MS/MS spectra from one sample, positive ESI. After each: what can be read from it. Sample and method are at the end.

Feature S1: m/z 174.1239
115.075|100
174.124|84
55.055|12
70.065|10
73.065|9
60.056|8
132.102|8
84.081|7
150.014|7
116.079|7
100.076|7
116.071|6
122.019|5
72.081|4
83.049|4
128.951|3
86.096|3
Ion C7H16N3O2+, likely [M+H]+ of C7H15N3O2; structure open. Confidence 0.91. Retention 0.6 min.

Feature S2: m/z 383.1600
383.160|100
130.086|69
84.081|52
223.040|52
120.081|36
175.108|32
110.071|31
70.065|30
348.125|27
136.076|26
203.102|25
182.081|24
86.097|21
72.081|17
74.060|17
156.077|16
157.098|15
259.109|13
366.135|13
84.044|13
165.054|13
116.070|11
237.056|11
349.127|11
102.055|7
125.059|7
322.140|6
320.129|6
Formula only (level 4): C21H22N2O5, [M+H]+. Retention 0.6 min.

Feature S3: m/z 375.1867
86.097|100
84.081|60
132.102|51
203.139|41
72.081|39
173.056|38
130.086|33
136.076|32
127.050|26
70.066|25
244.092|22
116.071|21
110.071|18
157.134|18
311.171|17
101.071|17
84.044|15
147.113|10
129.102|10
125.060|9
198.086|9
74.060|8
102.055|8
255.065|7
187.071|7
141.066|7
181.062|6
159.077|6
Ion C15H27N4O7+, likely [M+H]+ of C15H26N4O7; structure open. Confidence 0.97. Retention 1.2 min.

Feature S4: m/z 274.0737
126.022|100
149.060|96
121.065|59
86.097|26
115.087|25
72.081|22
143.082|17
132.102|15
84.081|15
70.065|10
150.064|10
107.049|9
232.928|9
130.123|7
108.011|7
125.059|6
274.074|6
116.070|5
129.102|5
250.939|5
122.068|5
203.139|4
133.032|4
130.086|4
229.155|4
Ion C11H16NO5S+, likely [M+H]+ of C11H15NO5S; structure open. Confidence 0.99. Retention 1.2 min.
Candidates for C11H15NO5S [M+H]+, with the chance of each: 19% O=C(CCc1cccc(O)c1)NCCS(=O)(=O)O (in silico) | 81% not listed

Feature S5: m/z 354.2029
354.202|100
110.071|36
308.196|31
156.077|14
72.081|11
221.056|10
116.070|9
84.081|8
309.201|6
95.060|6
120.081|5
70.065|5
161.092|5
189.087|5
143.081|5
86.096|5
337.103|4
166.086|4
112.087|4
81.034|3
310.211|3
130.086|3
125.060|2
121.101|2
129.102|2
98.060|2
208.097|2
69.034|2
Ion C17H28N3O5+, likely [M+H]+ of C17H27N3O5; structure open. Confidence 0.87. Retention 1.3 min.
Candidates for C17H27N3O5 [M+H]+, with the chance of each: 18% O=C(O)CCCCCCCCCC(=O)NC(Cc1cnc[nH]1)C(=O)O (in silico) | 3% CCCCCC1OC(O)CC1n1cnc(CC(NC(C)=O)C(=O)O)c1 | 79% not listed

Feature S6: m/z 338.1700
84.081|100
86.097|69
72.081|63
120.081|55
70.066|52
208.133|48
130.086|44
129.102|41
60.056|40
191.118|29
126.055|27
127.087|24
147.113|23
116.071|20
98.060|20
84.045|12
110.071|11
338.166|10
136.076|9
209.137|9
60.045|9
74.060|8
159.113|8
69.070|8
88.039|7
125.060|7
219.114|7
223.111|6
Ion C16H24N3O5+, likely [M+H]+ of C16H23N3O5; structure open. Confidence 0.93. Retention 1.1 min.
Candidates for C16H23N3O5 [M+H]+, with the chance of each: 10% Ala-Phe-Thr, CC(N)C(=O)NC(Cc1ccccc1)C(=O)NC(C(=O)O)C(C)O | 90% not listed

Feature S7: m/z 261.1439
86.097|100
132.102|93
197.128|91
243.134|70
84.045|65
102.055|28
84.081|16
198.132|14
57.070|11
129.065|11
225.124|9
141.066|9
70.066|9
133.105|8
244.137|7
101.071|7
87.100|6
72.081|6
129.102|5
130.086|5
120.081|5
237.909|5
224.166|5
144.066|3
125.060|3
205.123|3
Ion C11H21N2O5+, likely [M+H]+ of C11H20N2O5; structure open. Confidence 0.96. Retention 0.8 min.
Candidates for C11H20N2O5 [M+H]+, with the chance of each: 43% glutamylisoleucine, CCC(C)C(NC(=O)C(N)CCC(=O)O)C(=O)O | 3% Glu-Leu, CC(C)CC(NC(=O)C(N)CCC(=O)O)C(=O)O | 3% gamma-Glu-Ile, CCC(C)C(NC(=O)CCC(N)C(=O)O)C(=O)O | 51% not listed

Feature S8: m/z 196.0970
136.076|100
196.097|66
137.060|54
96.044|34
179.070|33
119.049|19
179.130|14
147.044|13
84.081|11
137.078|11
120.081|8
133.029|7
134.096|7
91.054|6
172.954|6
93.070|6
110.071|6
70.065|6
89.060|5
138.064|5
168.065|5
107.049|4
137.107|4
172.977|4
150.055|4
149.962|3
Tentative: Tyrosine methyl ester (C10H13NO3, [M+H]+), COC(=O)C(N)Cc1ccc(O)cc1, or a close isomer. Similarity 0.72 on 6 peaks. Retention 0.6 min.

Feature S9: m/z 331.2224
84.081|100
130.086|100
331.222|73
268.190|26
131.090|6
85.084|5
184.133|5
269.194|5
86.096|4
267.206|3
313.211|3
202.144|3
Ion C16H31N2O5+, likely [M+H]+ of C16H30N2O5; structure open. Confidence 0.96. Retention 1.4 min.
Candidates for C16H30N2O5 [M+H]+, with the chance of each: 12% NC(CCCCNC(=O)CCCCCCCCC(=O)O)C(=O)O (in silico) | 7% NCCCCC(NC(=O)CCCCCCCCC(=O)O)C(=O)O (in silico) | 81% not listed

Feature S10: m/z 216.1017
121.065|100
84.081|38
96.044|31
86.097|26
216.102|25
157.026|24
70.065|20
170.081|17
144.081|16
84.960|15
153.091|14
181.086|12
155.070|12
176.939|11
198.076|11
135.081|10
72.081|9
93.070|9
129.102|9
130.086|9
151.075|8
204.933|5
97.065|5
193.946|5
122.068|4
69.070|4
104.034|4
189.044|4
Composition C13H14NO2+; not identified further. Confidence 1.00. Retention 0.9 min.

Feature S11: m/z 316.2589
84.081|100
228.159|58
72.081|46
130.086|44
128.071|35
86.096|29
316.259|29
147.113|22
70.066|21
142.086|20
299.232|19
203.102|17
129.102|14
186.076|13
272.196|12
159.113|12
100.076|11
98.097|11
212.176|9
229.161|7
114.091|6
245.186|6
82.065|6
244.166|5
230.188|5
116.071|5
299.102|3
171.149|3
Ion C16H34N3O3+, likely [M+H]+ of C16H33N3O3; structure open. Confidence 0.82. Retention 1.3 min.

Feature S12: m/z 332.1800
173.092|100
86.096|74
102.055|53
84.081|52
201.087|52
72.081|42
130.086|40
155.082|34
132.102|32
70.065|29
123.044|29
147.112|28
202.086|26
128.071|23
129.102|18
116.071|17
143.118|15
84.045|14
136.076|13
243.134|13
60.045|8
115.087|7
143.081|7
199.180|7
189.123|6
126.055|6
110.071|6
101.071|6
Ion C14H26N3O6+, likely [M+H]+ of C14H25N3O6; structure open. Confidence 0.95. Retention 1.3 min.
Candidates for C14H25N3O6 [M+H]+, with the chance of each: 17% Glu-Ala-Leu, CC(C)CC(NC(=O)C(C)NC(=O)C(N)CCC(=O)O)C(=O)O | 12% Glu-Ala-Ile, CCC(C)C(NC(=O)C(C)NC(=O)C(N)CCC(=O)O)C(=O)O | 71% not listed

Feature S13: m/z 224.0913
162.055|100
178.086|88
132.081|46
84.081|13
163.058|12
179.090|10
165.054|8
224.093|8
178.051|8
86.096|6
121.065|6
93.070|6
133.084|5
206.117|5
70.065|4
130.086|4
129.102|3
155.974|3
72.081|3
Ion C11H14NO4+, likely [M+H]+ of C11H13NO4; structure open. Confidence 0.96. Retention 0.6 min.
Candidates for C11H13NO4 [M+H]+, with the chance of each: 18% 2-(carboxymethylamino)-3-phenylpropanoic acid, O=C(O)CNC(Cc1ccccc1)C(=O)O | 82% not listed

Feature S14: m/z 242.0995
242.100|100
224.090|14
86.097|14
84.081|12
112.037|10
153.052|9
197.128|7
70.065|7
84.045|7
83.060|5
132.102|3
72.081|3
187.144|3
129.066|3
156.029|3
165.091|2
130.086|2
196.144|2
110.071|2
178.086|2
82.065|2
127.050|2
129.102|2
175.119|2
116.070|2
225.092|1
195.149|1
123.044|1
Ion C9H17NNaO5+, likely [M+Na]+ of C9H17NO5; structure open. Confidence 0.98. Retention 0.6 min.
Candidates for C9H17NO5 [M+Na]+, with the chance of each: 18% pantothenic acid, CC(C)(CO)C(O)C(=O)NCCC(=O)O | 82% not listed

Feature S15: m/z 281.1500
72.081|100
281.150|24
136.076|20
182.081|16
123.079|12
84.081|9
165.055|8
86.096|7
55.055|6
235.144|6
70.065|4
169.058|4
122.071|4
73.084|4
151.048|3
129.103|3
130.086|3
Tentative: Val-Tyr (C14H20N2O4, [M+H]+), CC(C)C(N)C(=O)NC(Cc1ccc(O)cc1)C(=O)O, or a close isomer. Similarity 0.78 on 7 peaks. Retention 0.6 min.

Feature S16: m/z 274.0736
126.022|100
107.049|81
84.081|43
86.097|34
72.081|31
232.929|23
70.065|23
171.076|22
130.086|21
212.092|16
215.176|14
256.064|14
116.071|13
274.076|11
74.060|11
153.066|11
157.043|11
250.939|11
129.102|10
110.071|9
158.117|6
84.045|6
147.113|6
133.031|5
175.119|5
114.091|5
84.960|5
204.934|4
Ion C11H16NO5S+, likely [M+H]+ of C11H15NO5S; structure open. Confidence 0.92. Retention 0.8 min.
Candidates for C11H15NO5S [M+H]+, with the chance of each: 22% 2-[3-(4-hydroxyphenyl)propanoylamino]ethanesulfonic acid, O=C(CCc1ccc(O)cc1)NCCS(=O)(=O)O (in silico) | 78% not listed

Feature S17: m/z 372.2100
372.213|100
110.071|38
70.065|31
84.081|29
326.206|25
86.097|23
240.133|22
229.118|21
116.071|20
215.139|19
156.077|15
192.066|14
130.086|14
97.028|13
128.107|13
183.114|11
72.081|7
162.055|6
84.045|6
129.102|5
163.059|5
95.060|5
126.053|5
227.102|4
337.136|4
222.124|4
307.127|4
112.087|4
Composition C17H30N3O6+; not identified further. Confidence 0.95. Retention 0.7 min.

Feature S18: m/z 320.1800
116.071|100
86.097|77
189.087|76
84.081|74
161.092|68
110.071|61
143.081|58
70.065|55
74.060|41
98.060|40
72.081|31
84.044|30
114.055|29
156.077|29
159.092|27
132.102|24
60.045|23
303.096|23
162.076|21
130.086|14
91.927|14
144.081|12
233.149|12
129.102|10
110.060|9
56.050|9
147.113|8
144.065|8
Ion C13H26N3O6+, likely [M+H]+ of C13H25N3O6; structure open. Confidence 0.96. Retention 0.9 min.
Candidates for C13H25N3O6 [M+H]+, with the chance of each: 11% Ser-Thr-Ile, CCC(C)C(NC(=O)C(NC(=O)C(N)CO)C(C)O)C(=O)O | 9% Ser-Thr-Leu, CC(C)CC(NC(=O)C(NC(=O)C(N)CO)C(C)O)C(=O)O | 80% not listed

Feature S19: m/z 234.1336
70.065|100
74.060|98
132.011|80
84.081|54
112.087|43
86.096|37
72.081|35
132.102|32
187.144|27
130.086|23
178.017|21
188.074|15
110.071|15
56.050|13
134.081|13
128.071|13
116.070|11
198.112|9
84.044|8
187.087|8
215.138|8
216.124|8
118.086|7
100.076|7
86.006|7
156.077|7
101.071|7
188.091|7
Ion C10H20NO5+, likely [M+H]+ of C10H19NO5; structure open. Confidence 0.93. Retention 0.5 min.

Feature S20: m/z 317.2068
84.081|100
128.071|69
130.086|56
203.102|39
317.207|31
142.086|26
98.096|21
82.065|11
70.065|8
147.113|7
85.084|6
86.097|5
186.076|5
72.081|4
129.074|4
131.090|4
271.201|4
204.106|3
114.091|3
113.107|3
Ion C15H29N2O5+, likely [M+H]+ of C15H28N2O5; structure open. Confidence 0.87. Retention 1.3 min.

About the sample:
Organism or sample type: Mus musculus
Instrument: Q Exactive
Preparation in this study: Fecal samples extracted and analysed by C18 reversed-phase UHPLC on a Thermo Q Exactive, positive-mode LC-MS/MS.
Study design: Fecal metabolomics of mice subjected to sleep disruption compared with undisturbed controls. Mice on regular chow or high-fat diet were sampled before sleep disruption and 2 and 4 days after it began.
Sample metadata: time: before sleep disruption; material: feces; treatment: control (no sleep disruption); strain: C57BL/6N; medium: regular chow diet; method: C18 RP UHPLC, Q Exactive, positive mode; latitude and longitude as deposited: 42.06 N, 87.67 W
Data set: ONR MouseStudy
